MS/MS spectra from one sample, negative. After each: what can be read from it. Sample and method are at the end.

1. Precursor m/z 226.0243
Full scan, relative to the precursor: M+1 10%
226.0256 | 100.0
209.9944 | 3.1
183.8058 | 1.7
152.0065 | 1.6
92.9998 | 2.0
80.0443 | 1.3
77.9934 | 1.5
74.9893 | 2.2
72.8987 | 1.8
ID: Ion C8H8ClF3NO-; neutral C8H9ClF3NO, RDBE 3; structure open. Observed at 1.1 min.

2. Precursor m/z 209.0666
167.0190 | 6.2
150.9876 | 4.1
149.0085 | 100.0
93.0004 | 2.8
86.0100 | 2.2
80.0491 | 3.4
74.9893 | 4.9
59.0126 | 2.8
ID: Formula C6H9F3N4O ([M-H]-), rings plus double bonds: 3. No structure assigned. Observed at 2.5 min.

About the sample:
Organism or sample type: Homo sapiens
Mass spectrometer: Thermo Scientific Q Exactive Orbitrap
Study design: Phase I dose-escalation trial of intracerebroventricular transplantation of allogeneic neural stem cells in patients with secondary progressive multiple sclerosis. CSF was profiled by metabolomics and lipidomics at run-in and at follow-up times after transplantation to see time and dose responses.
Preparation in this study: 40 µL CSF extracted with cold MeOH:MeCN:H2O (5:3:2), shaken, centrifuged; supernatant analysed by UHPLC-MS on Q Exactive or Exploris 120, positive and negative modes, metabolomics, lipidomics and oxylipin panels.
This injection: material: cerebrospinal fluid; method: lipidomics negative mode; clinical group: secondary progressive multiple sclerosis; time: 12 months after transplantation; treatment: intracerebroventricular transplantation of allogeneic neural stem cells
Data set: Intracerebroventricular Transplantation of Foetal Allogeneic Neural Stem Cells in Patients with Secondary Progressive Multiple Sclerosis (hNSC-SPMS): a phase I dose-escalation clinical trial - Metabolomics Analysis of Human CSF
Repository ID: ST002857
